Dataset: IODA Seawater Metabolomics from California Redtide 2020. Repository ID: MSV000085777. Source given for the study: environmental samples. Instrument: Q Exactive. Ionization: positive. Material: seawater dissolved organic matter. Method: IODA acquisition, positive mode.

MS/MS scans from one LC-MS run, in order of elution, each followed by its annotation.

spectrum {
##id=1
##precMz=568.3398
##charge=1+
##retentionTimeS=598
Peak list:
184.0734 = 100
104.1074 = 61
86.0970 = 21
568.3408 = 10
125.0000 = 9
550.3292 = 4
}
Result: lysophosphatidylcholine; LPC 22:6; C30H50NO7P; [M+H]+.
Peaks: 568.3408 C30H51NO7P+ (precursor); 550.3292 C30H49NO6P+; 184.0734 C5H15NO4P+; 125.0000 C2H6O4P+; 104.1074 C5H14NO+; 86.0970 C5H12N+

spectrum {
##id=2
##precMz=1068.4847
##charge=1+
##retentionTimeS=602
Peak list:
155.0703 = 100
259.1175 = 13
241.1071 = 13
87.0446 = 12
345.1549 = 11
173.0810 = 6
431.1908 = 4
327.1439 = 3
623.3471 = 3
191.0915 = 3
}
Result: Likely formula C48H74O25 ([M+NH4]+, ion C48H78NO25+). Class: Carboxylic acids and derivatives.
Peaks: 345.1549 C16H25O8+; 259.1175 C12H19O6+; 241.1071 C12H17O5+; 173.0810 C8H13O4+; 155.0703 C8H11O3+; 87.0446 C4H7O2+
Chance of each structure for C48H74O25 [M+NH4]+: CC(O)CC(=O)OC(C)CC(=O)OC(C)CC(=O)OC(C)CC(=O)OC(C)CC(=O)OC(C)CC(=O)OC(C)CC(=O)OC(C)CC(=O)OC(C)CC(=O)OC(C)CC(=O)OC(C)CC(=O)OC(C)CC(=O)O (in silico): 0.21; something else: 0.79

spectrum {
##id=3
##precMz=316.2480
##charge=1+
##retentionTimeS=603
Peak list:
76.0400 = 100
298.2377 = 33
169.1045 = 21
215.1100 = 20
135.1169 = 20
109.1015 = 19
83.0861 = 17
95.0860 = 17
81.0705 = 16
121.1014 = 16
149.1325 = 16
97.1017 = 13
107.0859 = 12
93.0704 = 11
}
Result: The ion is C17H34NO4+.
Peaks: 298.2377 C17H32NO3+; 149.1325 C11H17+; 135.1169 C10H15+; 109.1015 C8H13+; 107.0859 C8H11+; 97.1017 C7H13+; 95.0860 C7H11+; 93.0704 C7H9+; 83.0861 C6H11+; 81.0705 C6H9+; 76.0400 C2H6NO2+

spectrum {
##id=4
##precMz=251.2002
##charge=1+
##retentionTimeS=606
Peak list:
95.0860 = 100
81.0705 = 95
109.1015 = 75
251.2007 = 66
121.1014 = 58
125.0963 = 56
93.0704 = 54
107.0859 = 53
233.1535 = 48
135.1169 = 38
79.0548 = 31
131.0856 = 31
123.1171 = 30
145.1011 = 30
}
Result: The ion is C16H27O2+.
Peaks: 251.2007 C16H27O2+ (precursor); 135.1169 C10H15+; 125.0963 C8H13O+; 123.1171 C9H15+; 109.1015 C8H13+; 107.0859 C8H11+; 95.0860 C7H11+; 93.0704 C7H9+; 81.0705 C6H9+; 79.0548 C6H7+

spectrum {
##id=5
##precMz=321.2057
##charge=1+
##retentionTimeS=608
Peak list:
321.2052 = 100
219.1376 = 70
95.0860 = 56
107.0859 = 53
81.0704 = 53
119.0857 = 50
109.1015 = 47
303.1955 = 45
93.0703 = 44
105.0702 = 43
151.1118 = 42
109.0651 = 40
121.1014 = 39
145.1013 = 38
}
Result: The ion is C19H29O4+.
Peaks: 321.2052 C19H29O4+ (precursor); 303.1955 C19H27O3+; 219.1376 C14H19O2+; 151.1118 C10H15O+; 119.0857 C9H11+; 109.1015 C8H13+; 109.0651 C7H9O+; 107.0859 C8H11+; 105.0702 C8H9+; 95.0860 C7H11+; 93.0703 C7H9+; 81.0704 C6H9+

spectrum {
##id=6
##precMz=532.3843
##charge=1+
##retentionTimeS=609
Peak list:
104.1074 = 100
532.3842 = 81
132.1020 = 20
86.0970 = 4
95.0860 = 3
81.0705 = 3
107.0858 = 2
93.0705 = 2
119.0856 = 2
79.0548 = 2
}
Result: Formula C28H53NO8 ([M+H]+), rings plus double bonds: 3. No structure assigned.
Peaks: 532.3842 C28H54NO8+ (precursor); 132.1020 C6H14NO2+; 104.1074 C5H14NO+; 86.0970 C5H12N+

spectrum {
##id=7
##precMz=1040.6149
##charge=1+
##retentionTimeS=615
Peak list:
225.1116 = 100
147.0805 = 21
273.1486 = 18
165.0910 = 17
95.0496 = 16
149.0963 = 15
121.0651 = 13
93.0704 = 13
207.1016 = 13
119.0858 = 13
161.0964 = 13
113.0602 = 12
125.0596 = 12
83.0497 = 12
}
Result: Likely formula C54H86O18 ([M+NH4]+, ion C54H90NO18+).
Peaks: 273.1486 C17H21O3+; 225.1116 C12H17O4+; 207.1016 C12H15O3+; 165.0910 C10H13O2+; 161.0964 C11H13O+; 149.0963 C10H13O+; 147.0805 C10H11O+; 125.0596 C7H9O2+; 121.0651 C8H9O+; 119.0858 C9H11+; 113.0602 C6H9O2+; 95.0496 C6H7O+; 93.0704 C7H9+; 83.0497 C5H7O+

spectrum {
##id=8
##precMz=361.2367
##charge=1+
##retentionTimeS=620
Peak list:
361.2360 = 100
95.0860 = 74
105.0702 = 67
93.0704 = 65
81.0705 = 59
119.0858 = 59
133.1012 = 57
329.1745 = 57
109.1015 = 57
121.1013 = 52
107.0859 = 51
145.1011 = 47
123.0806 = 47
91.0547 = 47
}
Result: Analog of terpestacin (CC1=CCC2(C)C(=O)C(=O)C(=C(C)CO)C2CCC(C)C(O)CCC(C)=CCC1); mass difference -42.0470, -C3H6. Ion C22H33O4+, neutral C22H32O4. The link is tentative.
Peaks: 361.2360 C22H33O4+ (precursor); 123.0806 C8H11O+; 119.0858 C9H11+; 109.1015 C8H13+; 107.0859 C8H11+; 105.0702 C8H9+; 95.0860 C7H11+; 93.0704 C7H9+; 91.0547 C7H7+; 81.0705 C6H9+

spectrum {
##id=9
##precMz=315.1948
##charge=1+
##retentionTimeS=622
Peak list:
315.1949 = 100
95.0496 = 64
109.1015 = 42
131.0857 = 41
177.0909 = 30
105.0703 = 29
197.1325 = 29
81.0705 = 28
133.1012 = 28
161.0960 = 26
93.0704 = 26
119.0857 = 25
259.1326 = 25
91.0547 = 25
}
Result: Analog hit: 9-hydroxy-1,4a-dimethyl-7-propan-2-yl-2,3,4,9,10,10a-hexahydrophenanthrene-1-carboxylic acid | CC(C)c1ccc2c(c1)C(O)CC1C(C)(C(=O)O)CCCC21C | [M+H]+ | delta -2.0157 | -H2. Formula C20H26O3, [M+H]+. The link is tentative.
Peaks: 315.1949 C20H27O3+ (precursor); 197.1325 C15H17+; 161.0960 C11H13O+; 119.0857 C9H11+; 109.1015 C8H13+; 105.0703 C8H9+; 95.0496 C6H7O+; 93.0704 C7H9+; 91.0547 C7H7+; 81.0705 C6H9+

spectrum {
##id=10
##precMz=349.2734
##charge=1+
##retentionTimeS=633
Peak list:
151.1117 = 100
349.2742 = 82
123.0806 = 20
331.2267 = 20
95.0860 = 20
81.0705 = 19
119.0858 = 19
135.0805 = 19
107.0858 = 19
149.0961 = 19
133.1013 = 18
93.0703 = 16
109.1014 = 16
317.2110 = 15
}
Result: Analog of FA 18:3;O; mass difference +54.0470, +C4H6. Likely C22H36O3, observed as [M+H]+. Treat the relationship as a lead only.
Peaks: 349.2742 C22H37O3+ (precursor); 151.1117 C10H15O+; 149.0961 C10H13O+; 123.0806 C8H11O+; 119.0858 C9H11+; 109.1014 C8H13+; 107.0858 C8H11+; 95.0860 C7H11+; 93.0703 C7H9+; 81.0705 C6H9+

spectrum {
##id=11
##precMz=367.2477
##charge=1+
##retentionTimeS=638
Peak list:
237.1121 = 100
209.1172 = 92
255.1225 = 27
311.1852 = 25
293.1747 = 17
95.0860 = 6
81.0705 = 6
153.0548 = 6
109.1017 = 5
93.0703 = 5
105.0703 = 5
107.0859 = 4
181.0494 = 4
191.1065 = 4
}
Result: Ion formula probably C21H35O5+.
Peaks: 311.1852 C17H27O5+; 293.1747 C17H25O4+; 255.1225 C13H19O5+; 237.1121 C13H17O4+; 209.1172 C12H17O3+; 191.1065 C12H15O2+; 181.0494 C9H9O4+; 153.0548 C8H9O3+; 109.1017 C8H13+; 107.0859 C8H11+; 105.0703 C8H9+; 95.0860 C7H11+; 93.0703 C7H9+; 81.0705 C6H9+

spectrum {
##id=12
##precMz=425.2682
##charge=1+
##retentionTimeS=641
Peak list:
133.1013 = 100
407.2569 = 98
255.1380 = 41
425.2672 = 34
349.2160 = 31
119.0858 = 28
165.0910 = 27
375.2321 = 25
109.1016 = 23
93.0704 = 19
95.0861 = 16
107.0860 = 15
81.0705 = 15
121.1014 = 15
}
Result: The ion is C27H37O4+.
Peaks: 425.2672 C27H37O4+ (precursor); 375.2321 C26H31O2+; 349.2160 C24H29O2+; 255.1380 C17H19O2+; 165.0910 C10H13O2+; 119.0858 C9H11+; 109.1016 C8H13+; 107.0860 C8H11+; 95.0861 C7H11+; 93.0704 C7H9+; 81.0705 C6H9+
